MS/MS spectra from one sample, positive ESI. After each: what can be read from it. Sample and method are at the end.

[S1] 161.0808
83.0493,"0.272" (C5H7O+)|97.0649,"0.120" (C6H9O+)|101.0598,"0.118" (C5H9O2+)|111.0441,"0.859" (C6H7O2+)|115.0754,"1.000" (C6H11O2+)|129.0546,"0.432" (C6H9O3+)|143.0703,"0.179" (C7H11O3+)|161.0811,"0.098" (C7H13O4+ precursor)
Interpretation: The ion is C7H13O4+. Confidence 1.00. tR 5.7 min.

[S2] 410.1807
269.1176,"0.235" (C17H17O3+)|283.1330,"0.229" (C18H19O3+)|301.1437,"0.290" (C18H21O4+)|311.1276,"0.212" (C19H19O4+)|315.1229,"0.305" (C18H19O5+)|329.1382,"0.488" (C19H21O5+)|329.1755,"0.284"|333.1340,"0.218" (C18H21O6+)|347.1492,"0.500" (C19H23O6+)|357.1327,"0.392" (C20H21O6+)|357.1707,"0.269"|361.1287,"0.211" (C19H21O7+)|375.1440,"1.000" (C20H23O7+)|375.1820,"0.418"|392.1714,"0.210" (C20H26NO7+)|393.1549,"0.889" (C20H25O8+)|393.1933,"0.232"|410.1803,"0.357" (C20H28NO8+ precursor)
Interpretation: The ion is C20H28NO8+. Confidence 1.00. tR 5.7 min.

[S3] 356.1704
86.0966,"0.095"|104.1070,"1.000"|143.1067,"0.096" (C8H15O2+)|184.0734,"0.113" (C9H12O4+•)|212.1646,"0.096" (C12H22NO2+)|242.1392,"0.116" (C12H20NO4+)|249.1488,"0.106" (C15H21O3+)|261.1124,"0.109" (C15H17O4+)|275.1279,"0.146" (C16H19O4+)|293.1386,"0.150" (C16H21O5+)|303.1229,"0.137" (C17H19O5+)|303.1593,"0.098"|307.1178,"0.095" (C16H19O6+)|321.1333,"0.325" (C17H21O6+)|321.1699,"0.120"|324.1443,"0.123" (C16H22NO6+)|339.1439,"0.224" (C17H23O7+)|356.1706,"0.099" (C17H26NO7+ precursor)
Interpretation: The ion is C17H26NO7+. Confidence 0.99. tR 5.7 min.

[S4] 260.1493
119.0855,"0.036"|147.0804,"0.431" (C10H11O+)|165.0910,"1.000" (C10H13O2+)|175.0753,"0.035"|183.1016,"0.101" (C10H15O3+)|193.0859,"0.304" (C11H13O3+)|211.0965,"0.336" (C11H15O4+)|225.1121,"0.172" (C12H17O4+)|243.1228,"0.032"
Interpretation: The ion is C12H22NO5+. Confidence 1.00. tR 5.8 min.

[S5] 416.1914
117.0547,"0.386" (C5H9O3+)|215.1070,"0.334" (C14H15O2+)|243.1019,"0.385"|257.1171,"0.380" (C16H17O3+)|261.1120,"0.367"|275.1275,"0.428" (C16H19O4+)|285.1121,"0.340" (C17H17O4+)|289.1070,"0.374" (C16H17O5+)|303.1225,"0.686" (C17H19O5+)|317.1381,"0.449" (C18H21O5+)|321.1331,"0.683" (C17H21O6+)|331.1174,"0.440" (C18H19O6+)|335.1484,"0.702" (C18H23O6+)|349.1279,"0.660" (C18H21O7+)|353.1595,"0.459" (C18H25O7+)|363.1433,"0.740" (C19H23O7+)|367.1384,"0.473" (C18H23O8+)|381.1541,"1.000" (C19H25O8+)
Interpretation: C19H30NO9+; most likely C19H26O9 as [M+NH4]+. No structure assigned. Confidence 0.97. tR 5.7 min.

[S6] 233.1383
83.0493,"0.176" (C5H7O+)|97.0648,"0.120" (C6H9O+)|101.0597,"0.091" (C5H9O2+)|105.0699,"0.023"|111.0440,"1.000" (C6H7O2+)|115.0753,"0.786" (C6H11O2+)|123.0804,"0.085" (C8H11O+)|129.0546,"0.446" (C6H9O3+)|143.0703,"0.879" (C7H11O3+)|147.0652,"0.031"|151.0754,"0.172" (C9H11O2+)|161.0808,"0.816" (C7H13O4+)|183.1016,"0.033"
Interpretation: C11H21O5+; most likely C11H20O5 as [M+H]+. No structure assigned. Class: Hydroxy acids and derivatives. Confidence 0.99. tR 5.7 min.
Possible structures for C11H20O5 [M+H]+ (probability): 6-O-(4-hydroxybutyl) 1-O-methyl hexanedioate, COC(=O)CCCCC(=O)OCCCCO, p=0.15; 7-(4-hydroxybutoxy)-7-oxoheptanoic acid, O=C(O)CCCCCC(=O)OCCCCO, p=0.09; 7-(3-hydroxybutoxy)-7-oxoheptanoic acid, CC(O)CCOC(=O)CCCCCC(=O)O, p=0.04; not listed, p=0.72

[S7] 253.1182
105.0699,"0.012"|119.0856,"0.012"|133.0762,"0.044" (C8H9N2+)|133.1010,"0.011"|134.0839,"0.015"|145.0760,"0.017"|147.0552,"0.032" (C8H7N2O+)|147.0803,"0.014"|151.0755,"0.010"|161.0710,"0.469" (C9H9N2O+)|175.0753,"0.013"|175.1116,"0.013"|189.0659,"0.077" (C10H9N2O2+)|193.0980,"0.113" (C10H13N2O2+)|194.1049,"0.089" (C10H14N2O2+•)|221.0923,"0.406" (C11H13N2O3+)|235.1327,"0.015"|253.1184,"1.000" (C12H17N2O4+ precursor)
Interpretation: C12H17N2O4+; most likely C12H16N2O4 as [M+H]+. No structure assigned. Confidence 0.99. tR 5.7 min.
Possible structures for C12H16N2O4 [M+H]+ (probability): methyl 3-[5-(3-methoxy-3-oxopropyl)pyrazin-2-yl]propanoate, COC(=O)CCc1cnc(CCC(=O)OC)cn1, p=0.11; not listed, p=0.89

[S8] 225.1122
91.0542,"0.041" (C7H7+)|97.0284,"0.029"|109.1012,"0.041" (C8H13+)|119.0855,"0.159" (C9H11+)|123.0804,"0.022"|137.0598,"0.058" (C8H9O2+)|137.0961,"0.033"|147.0804,"0.958" (C10H11O+)|165.0910,"1.000" (C10H13O2+)|175.0754,"0.029"|193.0858,"0.057" (C11H13O3+)|211.0965,"0.049" (C11H15O4+)
Interpretation: The ion is C12H17O4+. Confidence 1.00. tR 5.8 min.

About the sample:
Source given for the study: environmental samples
Instrument: Q Exactive
Study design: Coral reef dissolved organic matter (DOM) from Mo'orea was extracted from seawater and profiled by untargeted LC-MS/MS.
Method: Q Exactive LC-MS/MS, PPL extract
Material: seawater DOM (PPL extract)
Setting: coral reef, Mo'orea
Data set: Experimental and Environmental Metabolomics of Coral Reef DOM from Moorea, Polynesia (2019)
